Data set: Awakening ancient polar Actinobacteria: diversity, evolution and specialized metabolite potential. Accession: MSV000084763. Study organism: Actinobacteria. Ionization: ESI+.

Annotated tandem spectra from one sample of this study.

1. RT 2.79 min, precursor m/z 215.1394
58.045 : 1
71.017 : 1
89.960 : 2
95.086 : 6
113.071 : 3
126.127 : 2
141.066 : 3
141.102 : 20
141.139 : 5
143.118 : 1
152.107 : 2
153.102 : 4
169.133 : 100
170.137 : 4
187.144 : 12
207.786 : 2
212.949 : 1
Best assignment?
Tentative composition C10H19N2O3+. Estimated probability 0.68.
Chance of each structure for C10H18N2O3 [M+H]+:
0.08 Dethiobiotin, CC1NC(=O)NC1CCCCCC(=O)O
0.06 3-butan-2-yl-6-(1-hydroxyethyl)piperazine-2,5-dione, CCC(C)C1NC(=O)C(C(C)O)NC1=O (in silico)
0.04 CC(C)CC1NC(=O)C(C(C)O)NC1=O
0.82 other
Annotated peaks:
95.086: C7H11+
141.102: C7H13N2O+
141.139: C8H17N2+
169.133: C9H17N2O+
187.144: C9H19N2O2+

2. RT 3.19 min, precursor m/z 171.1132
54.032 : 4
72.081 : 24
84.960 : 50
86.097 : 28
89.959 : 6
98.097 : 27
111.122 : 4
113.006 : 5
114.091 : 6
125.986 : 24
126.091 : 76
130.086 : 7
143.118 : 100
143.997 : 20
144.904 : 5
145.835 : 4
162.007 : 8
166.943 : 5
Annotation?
C8H15N2O2+; most likely C8H14N2O2 as [M+H]+. No structure assigned. Estimated probability 0.95.
Chance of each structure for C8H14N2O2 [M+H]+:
0.13 5,5-diethyl-1,3-diazinane-4,6-dione, CCC1(CC)C(=O)NCNC1=O
0.06 3,3-diethylpiperazine-2,5-dione, CCC1(CC)NC(=O)CNC1=O
0.04 3-(2-methylpropyl)piperazine-2,5-dione, CC(C)CC1NC(=O)CNC1=O
0.04 3,3-diethylpiperazine-2,6-dione, CCC1(CC)NCC(=O)NC1=O
0.73 other
Annotated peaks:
72.081: C4H10N+
86.097: C5H12N+
98.097: C6H12N+
114.091: C6H12NO+
126.091: C7H12NO+
130.086: C6H12NO2+
143.118: C7H15N2O+

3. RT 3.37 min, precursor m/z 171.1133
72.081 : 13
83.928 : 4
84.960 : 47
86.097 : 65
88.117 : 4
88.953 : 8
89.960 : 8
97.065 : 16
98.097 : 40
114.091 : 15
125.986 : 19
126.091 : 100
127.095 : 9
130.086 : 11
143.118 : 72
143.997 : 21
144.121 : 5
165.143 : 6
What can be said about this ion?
C8H15N2O2+; most likely C8H14N2O2 as [M+H]+. No structure assigned. Estimated probability 0.96.
Chance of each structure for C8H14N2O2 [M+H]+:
0.13 5,5-diethyl-1,3-diazinane-4,6-dione, CCC1(CC)C(=O)NCNC1=O
0.06 3,3-diethylpiperazine-2,5-dione, CCC1(CC)NC(=O)CNC1=O
0.04 3-(2-methylpropyl)piperazine-2,5-dione, CC(C)CC1NC(=O)CNC1=O
0.04 3,3-diethylpiperazine-2,6-dione, CCC1(CC)NCC(=O)NC1=O
0.73 other
Annotated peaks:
72.081: C4H10N+
86.097: C5H12N+
97.065: C6H9O+
98.097: C6H12N+
114.091: C6H12NO+
126.091: C7H12NO+
130.086: C6H12NO2+
143.118: C7H15N2O+

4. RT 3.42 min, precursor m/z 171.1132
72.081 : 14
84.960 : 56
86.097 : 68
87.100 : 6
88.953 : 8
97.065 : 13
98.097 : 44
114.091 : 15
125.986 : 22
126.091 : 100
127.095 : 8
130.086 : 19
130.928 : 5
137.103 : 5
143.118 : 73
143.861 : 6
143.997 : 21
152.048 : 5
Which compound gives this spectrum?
C8H15N2O2+; most likely C8H14N2O2 as [M+H]+. No structure assigned. Estimated probability 0.96.
Chance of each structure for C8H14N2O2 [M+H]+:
0.13 5,5-diethyl-1,3-diazinane-4,6-dione, CCC1(CC)C(=O)NCNC1=O
0.06 3,3-diethylpiperazine-2,5-dione, CCC1(CC)NC(=O)CNC1=O
0.04 3-(2-methylpropyl)piperazine-2,5-dione, CC(C)CC1NC(=O)CNC1=O
0.04 3,3-diethylpiperazine-2,6-dione, CCC1(CC)NCC(=O)NC1=O
0.73 other
Annotated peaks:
72.081: C4H10N+
86.097: C5H12N+
97.065: C6H9O+
98.097: C6H12N+
114.091: C6H12NO+
126.091: C7H12NO+
130.086: C6H12NO2+
143.118: C7H15N2O+

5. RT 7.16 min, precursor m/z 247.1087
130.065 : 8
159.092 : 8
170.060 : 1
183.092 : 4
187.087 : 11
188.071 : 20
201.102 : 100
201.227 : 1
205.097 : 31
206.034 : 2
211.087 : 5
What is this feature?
Putatively N-Acetyltryptophan (C13H14N2O3, [M+H]+): C(C)(=O)NC(Cc1c[nH]c2ccccc12)C(=O)O No standard was run, so an isomer is possible.
Annotated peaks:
130.065: C9H8N+ indolylmethyl (quinolinium)
159.092: C10H11N2+ tryptophan immonium
170.060: C11H8NO+
183.092: C12H11N2+
187.087: C11H11N2O+
188.071: C11H10NO2+ from *C(Cc1c[nH]c2ccccc12)C(=O)O
201.102: C12H13N2O+
205.097: C11H13N2O2+
211.087: C13H11N2O+

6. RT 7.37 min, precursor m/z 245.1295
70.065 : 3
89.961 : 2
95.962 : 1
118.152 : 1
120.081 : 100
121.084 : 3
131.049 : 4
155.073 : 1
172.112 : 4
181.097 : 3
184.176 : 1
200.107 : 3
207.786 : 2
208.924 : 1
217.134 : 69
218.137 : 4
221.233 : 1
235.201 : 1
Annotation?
[M+H]+ of C14H16N2O2: cyclo(L-Phe-D-Pro), O=C1NC(Cc2ccccc2)C(=O)N2CCCC12, or an isomer much like it. Class: Carboxylic acids and derivatives. Estimated probability 0.96.
Chance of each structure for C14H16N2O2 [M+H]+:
0.96 cyclo(L-Phe-D-Pro), O=C1NC(Cc2ccccc2)C(=O)N2CCCC12
0.04 other
Annotated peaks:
120.081: C8H10N+
217.134: C13H17N2O+

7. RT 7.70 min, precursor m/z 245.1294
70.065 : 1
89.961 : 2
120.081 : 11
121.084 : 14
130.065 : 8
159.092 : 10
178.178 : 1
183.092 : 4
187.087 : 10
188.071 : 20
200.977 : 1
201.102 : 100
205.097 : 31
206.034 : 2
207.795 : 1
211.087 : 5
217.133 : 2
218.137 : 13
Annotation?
Composition C14H17N2O2+; not identified further. Estimated probability 0.99.
Annotated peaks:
120.081: C8H10N+
130.065: C9H8N+
159.092: C10H11N2+
183.092: C12H11N2+
187.087: C11H11N2O+
188.071: C11H10NO2+
201.102: C12H13N2O+
205.097: C11H13N2O2+
211.087: C13H11N2O+

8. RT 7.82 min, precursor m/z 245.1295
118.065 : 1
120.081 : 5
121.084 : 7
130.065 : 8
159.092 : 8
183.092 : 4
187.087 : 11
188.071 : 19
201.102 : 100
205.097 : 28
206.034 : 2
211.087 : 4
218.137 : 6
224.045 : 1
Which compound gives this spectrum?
Composition C14H17N2O2+; not identified further. Estimated probability 0.99.
Annotated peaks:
120.081: C8H10N+
130.065: C9H8N+
159.092: C10H11N2+
187.087: C11H11N2O+
188.071: C11H10NO2+
201.102: C12H13N2O+
205.097: C11H13N2O2+
211.087: C13H11N2O+

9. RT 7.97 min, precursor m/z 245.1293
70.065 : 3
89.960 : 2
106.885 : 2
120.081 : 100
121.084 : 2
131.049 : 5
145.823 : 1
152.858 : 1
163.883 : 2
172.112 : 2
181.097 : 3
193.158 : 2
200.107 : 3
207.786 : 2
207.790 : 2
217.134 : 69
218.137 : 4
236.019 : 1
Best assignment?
[M+H]+ of C14H16N2O2: cyclo(L-Phe-D-Pro), O=C1NC(Cc2ccccc2)C(=O)N2CCCC12, or an isomer much like it. Class: Carboxylic acids and derivatives. Estimated probability 0.95.
Chance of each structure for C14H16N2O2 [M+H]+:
0.95 cyclo(L-Phe-D-Pro), O=C1NC(Cc2ccccc2)C(=O)N2CCCC12
0.05 other
Annotated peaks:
120.081: C8H10N+
131.049: C9H7O+
217.134: C13H17N2O+

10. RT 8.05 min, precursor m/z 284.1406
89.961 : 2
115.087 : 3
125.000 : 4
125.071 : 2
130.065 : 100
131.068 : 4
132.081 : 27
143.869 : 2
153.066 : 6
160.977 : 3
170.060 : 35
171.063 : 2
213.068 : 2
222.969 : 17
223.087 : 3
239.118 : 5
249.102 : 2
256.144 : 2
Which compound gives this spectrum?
Tentative: cyclo(L-Trp-L-Pro) (C16H17N3O2, [M+H]+), O=C1NC(Cc2c[nH]c3ccccc23)C(=O)N2CCCC12, or a close isomer. Compound class: Carboxylic acids and derivatives.
Annotated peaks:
115.087: C5H11N2O+
125.071: C6H9N2O+
130.065: C9H8N+
132.081: C9H10N+
153.066: C7H9N2O2+
170.060: C11H8NO+
239.118: C15H15N2O+

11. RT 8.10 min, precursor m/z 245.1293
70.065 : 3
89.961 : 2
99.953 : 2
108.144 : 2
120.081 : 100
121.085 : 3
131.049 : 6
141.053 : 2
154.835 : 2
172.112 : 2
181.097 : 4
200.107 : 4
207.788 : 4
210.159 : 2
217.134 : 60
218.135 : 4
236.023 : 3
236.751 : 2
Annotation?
[M+H]+ of C14H16N2O2: cyclo(L-Phe-D-Pro), O=C1NC(Cc2ccccc2)C(=O)N2CCCC12, or an isomer much like it. Estimated probability 0.95.
Chance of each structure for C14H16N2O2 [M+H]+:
0.95 cyclo(L-Phe-D-Pro), O=C1NC(Cc2ccccc2)C(=O)N2CCCC12
0.05 other
Annotated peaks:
120.081: C8H10N+
131.049: C9H7O+
181.097: C9H13N2O2+
200.107: C13H14NO+
217.134: C13H17N2O+

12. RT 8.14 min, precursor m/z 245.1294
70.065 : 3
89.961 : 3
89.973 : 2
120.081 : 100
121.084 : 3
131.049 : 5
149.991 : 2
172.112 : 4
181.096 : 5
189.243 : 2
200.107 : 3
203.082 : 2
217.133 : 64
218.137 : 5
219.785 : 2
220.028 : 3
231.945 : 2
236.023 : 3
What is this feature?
[M+H]+ of C14H16N2O2: cyclo(L-Phe-D-Pro), O=C1NC(Cc2ccccc2)C(=O)N2CCCC12, or an isomer much like it. Estimated probability 0.94.
Chance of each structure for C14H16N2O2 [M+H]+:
0.94 cyclo(L-Phe-D-Pro), O=C1NC(Cc2ccccc2)C(=O)N2CCCC12
0.06 other
Annotated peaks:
120.081: C8H10N+
131.049: C9H7O+
217.133: C13H17N2O+

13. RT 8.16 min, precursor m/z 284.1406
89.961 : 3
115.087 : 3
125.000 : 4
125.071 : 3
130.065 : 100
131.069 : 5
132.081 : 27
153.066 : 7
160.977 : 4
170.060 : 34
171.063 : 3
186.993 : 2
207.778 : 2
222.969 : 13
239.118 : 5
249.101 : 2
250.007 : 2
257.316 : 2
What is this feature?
Tentative: cyclo(L-Trp-L-Pro) (C16H17N3O2, [M+H]+), O=C1NC(Cc2c[nH]c3ccccc23)C(=O)N2CCCC12, or a close isomer. (Organic acids and derivatives / Carboxylic acids and derivatives).
Annotated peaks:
115.087: C5H11N2O+
125.071: C6H9N2O+
130.065: C9H8N+
132.081: C9H10N+
153.066: C7H9N2O2+
170.060: C11H8NO+
239.118: C15H15N2O+

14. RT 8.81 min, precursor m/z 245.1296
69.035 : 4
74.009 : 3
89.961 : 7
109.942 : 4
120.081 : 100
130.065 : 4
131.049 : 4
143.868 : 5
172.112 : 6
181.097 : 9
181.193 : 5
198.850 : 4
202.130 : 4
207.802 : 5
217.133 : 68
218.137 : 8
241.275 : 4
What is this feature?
[M+H]+ of C14H16N2O2: cyclo(L-Phe-D-Pro), O=C1NC(Cc2ccccc2)C(=O)N2CCCC12, or an isomer much like it. Class: Carboxylic acids and derivatives. Estimated probability 0.92.
Chance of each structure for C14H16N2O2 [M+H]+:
0.92 cyclo(L-Phe-D-Pro), O=C1NC(Cc2ccccc2)C(=O)N2CCCC12
0.08 other
Annotated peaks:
120.081: C8H10N+
130.065: C9H8N+
172.112: C12H14N+
181.097: C9H13N2O2+
217.133: C13H17N2O+

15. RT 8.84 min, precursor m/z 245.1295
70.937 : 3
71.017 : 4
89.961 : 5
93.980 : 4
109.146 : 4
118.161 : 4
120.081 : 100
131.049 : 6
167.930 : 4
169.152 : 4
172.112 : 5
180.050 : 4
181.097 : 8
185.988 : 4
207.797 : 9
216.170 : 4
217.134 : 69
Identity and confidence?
[M+H]+ of C14H16N2O2: cyclo(L-Phe-D-Pro), O=C1NC(Cc2ccccc2)C(=O)N2CCCC12, or an isomer much like it. Estimated probability 0.92.
Chance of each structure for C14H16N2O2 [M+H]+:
0.92 cyclo(L-Phe-D-Pro), O=C1NC(Cc2ccccc2)C(=O)N2CCCC12
0.08 other
Annotated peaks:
120.081: C8H10N+
131.049: C9H7O+
172.112: C12H14N+
181.097: C9H13N2O2+
217.134: C13H17N2O+

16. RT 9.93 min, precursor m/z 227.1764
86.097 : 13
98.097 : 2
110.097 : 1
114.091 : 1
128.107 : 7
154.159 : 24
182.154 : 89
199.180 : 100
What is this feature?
C12H23N2O2+; most likely C12H22N2O2 as [M+H]+. No structure assigned. Class: Carboxylic acids and derivatives. Estimated probability 0.99.
Chance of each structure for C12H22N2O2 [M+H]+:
0.28 Cyclo(L-leucyl-leucyl), CC(C)CC1NC(=O)C(CC(C)C)NC1=O
0.14 Cyclo-(Leu-Ile), CCC(C)C1N=C(O)C(CC(C)C)N=C1O
0.07 cyclo(L-isoleucyl-isoleucyl), CCC(C)C1NC(=O)C(C(C)CC)NC1=O
0.51 other
Annotated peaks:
86.097: C5H12N+
128.107: C7H14NO+
154.159: C10H20N+
182.154: C11H20NO+
199.180: C11H23N2O+

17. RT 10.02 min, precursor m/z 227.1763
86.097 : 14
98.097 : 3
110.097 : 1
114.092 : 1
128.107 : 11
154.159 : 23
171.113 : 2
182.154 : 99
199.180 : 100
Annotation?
C12H23N2O2+; most likely C12H22N2O2 as [M+H]+. No structure assigned. Class: Carboxylic acids and derivatives. Estimated probability 0.99.
Chance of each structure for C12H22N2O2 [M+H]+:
0.28 Cyclo(L-leucyl-leucyl), CC(C)CC1NC(=O)C(CC(C)C)NC1=O
0.14 Cyclo-(Leu-Ile), CCC(C)C1N=C(O)C(CC(C)C)N=C1O
0.07 cyclo(L-isoleucyl-isoleucyl), CCC(C)C1NC(=O)C(C(C)CC)NC1=O
0.51 other
Annotated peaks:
86.097: C5H12N+
128.107: C7H14NO+
154.159: C10H20N+
182.154: C11H20NO+
199.180: C11H23N2O+

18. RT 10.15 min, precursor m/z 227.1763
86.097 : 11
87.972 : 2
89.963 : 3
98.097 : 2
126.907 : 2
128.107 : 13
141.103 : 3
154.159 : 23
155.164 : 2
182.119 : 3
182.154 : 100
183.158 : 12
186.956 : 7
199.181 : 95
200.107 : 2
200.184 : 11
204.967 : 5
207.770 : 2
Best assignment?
C12H23N2O2+; most likely C12H22N2O2 as [M+H]+. No structure assigned. Class: Carboxylic acids and derivatives. Estimated probability 0.97.
Chance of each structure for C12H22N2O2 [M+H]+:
0.28 Cyclo(L-leucyl-leucyl), CC(C)CC1NC(=O)C(CC(C)C)NC1=O
0.14 Cyclo-(Leu-Ile), CCC(C)C1N=C(O)C(CC(C)C)N=C1O
0.07 cyclo(L-isoleucyl-isoleucyl), CCC(C)C1NC(=O)C(C(C)CC)NC1=O
0.51 other
Annotated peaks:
86.097: C5H12N+
128.107: C7H14NO+
154.159: C10H20N+
182.154: C11H20NO+
199.181: C11H23N2O+

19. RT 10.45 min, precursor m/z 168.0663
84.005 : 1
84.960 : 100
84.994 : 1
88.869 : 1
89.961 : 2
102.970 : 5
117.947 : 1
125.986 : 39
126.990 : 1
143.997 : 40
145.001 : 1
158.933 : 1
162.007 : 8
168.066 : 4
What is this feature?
Not annotated.

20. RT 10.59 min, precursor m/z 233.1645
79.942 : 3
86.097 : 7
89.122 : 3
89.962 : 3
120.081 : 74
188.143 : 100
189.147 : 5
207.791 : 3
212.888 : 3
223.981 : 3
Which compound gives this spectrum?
Composition C14H21N2O+; not identified further. Class: Carboxylic acids and derivatives. Estimated probability 0.99.
Annotated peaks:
86.097: C5H12N+
120.081: C8H10N+
188.143: C13H18N+

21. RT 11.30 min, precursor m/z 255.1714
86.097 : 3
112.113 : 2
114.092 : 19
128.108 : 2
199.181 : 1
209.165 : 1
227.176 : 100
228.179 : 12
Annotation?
C13H23N2O3+; most likely C13H22N2O3 as [M+H]+. No structure assigned. Class: Carboxylic acids and derivatives. Estimated probability 0.89.
Annotated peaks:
114.092: C6H12NO+
227.176: C12H23N2O2+

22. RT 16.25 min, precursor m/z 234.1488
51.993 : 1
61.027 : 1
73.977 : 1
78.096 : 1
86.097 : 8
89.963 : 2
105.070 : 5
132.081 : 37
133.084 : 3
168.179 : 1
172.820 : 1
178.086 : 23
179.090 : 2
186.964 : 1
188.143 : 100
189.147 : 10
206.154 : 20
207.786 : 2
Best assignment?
Composition C14H20NO2+; not identified further. May be an in-source fragment. Estimated probability 0.99.
Annotated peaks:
86.097: C5H12N+
105.070: C8H9+
132.081: C9H10N+
178.086: C10H12NO2+
188.143: C13H18N+
206.154: C13H20NO+

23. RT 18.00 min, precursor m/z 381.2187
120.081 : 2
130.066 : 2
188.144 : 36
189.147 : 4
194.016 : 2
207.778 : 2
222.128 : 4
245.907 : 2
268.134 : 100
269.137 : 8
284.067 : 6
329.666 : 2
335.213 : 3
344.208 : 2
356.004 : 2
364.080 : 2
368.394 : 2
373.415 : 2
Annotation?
C23H29N2O3+; most likely C23H28N2O3 as [M+H]+. No structure assigned. Class: Carboxylic acids and derivatives. Estimated probability 0.92.
Annotated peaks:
188.144: C13H18N+
222.128: C16H16N+
268.134: C17H18NO2+

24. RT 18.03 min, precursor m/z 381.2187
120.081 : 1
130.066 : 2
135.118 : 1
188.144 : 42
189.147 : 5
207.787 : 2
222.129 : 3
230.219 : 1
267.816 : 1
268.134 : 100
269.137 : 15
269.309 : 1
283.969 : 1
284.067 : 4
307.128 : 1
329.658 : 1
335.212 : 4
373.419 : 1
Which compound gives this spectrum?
C23H29N2O3+; most likely C23H28N2O3 as [M+H]+. No structure assigned. Estimated probability 0.93.
Annotated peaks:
188.144: C13H18N+
268.134: C17H18NO2+
335.212: C22H27N2O+

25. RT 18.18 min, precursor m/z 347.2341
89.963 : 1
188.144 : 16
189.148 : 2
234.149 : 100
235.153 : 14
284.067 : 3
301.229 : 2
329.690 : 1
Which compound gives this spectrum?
C20H31N2O3+; most likely C20H30N2O3 as [M+H]+. No structure assigned. Class: Carboxylic acids and derivatives. Estimated probability 0.97.
Chance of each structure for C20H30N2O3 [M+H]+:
0.11 CC(C)CC(NC(Cc1ccccc1)C(=O)N1CCCCC1)C(=O)O (in silico)
0.89 other
Annotated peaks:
188.144: C13H18N+
234.149: C14H20NO2+

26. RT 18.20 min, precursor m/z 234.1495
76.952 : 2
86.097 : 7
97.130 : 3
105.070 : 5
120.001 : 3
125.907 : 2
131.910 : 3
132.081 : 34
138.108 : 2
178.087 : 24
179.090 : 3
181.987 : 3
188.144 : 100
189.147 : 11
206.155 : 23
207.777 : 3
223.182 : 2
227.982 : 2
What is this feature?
Composition C14H20NO2+; not identified further. Estimated probability 0.99.
Annotated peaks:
86.097: C5H12N+
105.070: C8H9+
132.081: C9H10N+
178.087: C10H12NO2+
188.144: C13H18N+
206.155: C13H20NO+

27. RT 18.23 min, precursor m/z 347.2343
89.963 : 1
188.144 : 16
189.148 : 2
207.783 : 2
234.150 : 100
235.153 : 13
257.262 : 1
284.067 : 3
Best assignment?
C20H31N2O3+; most likely C20H30N2O3 as [M+H]+. No structure assigned. Estimated probability 0.97.
Chance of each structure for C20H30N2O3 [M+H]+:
0.11 CC(C)CC(NC(Cc1ccccc1)C(=O)N1CCCCC1)C(=O)O (in silico)
0.89 other
Annotated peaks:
188.144: C13H18N+
234.150: C14H20NO2+

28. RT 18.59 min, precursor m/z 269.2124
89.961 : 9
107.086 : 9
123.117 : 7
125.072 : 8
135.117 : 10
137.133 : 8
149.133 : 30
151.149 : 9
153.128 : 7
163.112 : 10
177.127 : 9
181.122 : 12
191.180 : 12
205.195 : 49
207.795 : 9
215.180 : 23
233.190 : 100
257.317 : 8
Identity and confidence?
Composition C16H29O3+; not identified further. Estimated probability 0.92.
Annotated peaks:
107.086: C8H11+
123.117: C9H15+
135.117: C10H15+
137.133: C10H17+
149.133: C11H17+
151.149: C11H19+
153.128: C10H17O+
181.122: C11H17O2+
191.180: C14H23+
205.195: C15H25+
215.180: C16H23+
233.190: C16H25O+

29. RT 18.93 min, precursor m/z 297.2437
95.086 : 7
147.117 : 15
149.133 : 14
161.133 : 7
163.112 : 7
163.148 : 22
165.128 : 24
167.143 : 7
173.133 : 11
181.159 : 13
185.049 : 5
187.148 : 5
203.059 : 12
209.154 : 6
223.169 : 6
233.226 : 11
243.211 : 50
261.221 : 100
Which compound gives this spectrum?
Composition C18H33O3+; not identified further. Estimated probability 1.00.
Annotated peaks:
95.086: C7H11+
147.117: C11H15+
149.133: C11H17+
161.133: C12H17+
163.112: C11H15O+
163.148: C12H19+
165.128: C11H17O+
167.143: C11H19O+
181.159: C12H21O+
209.154: C13H21O2+
223.169: C14H23O2+
233.226: C17H29+
243.211: C18H27+
261.221: C18H29O+
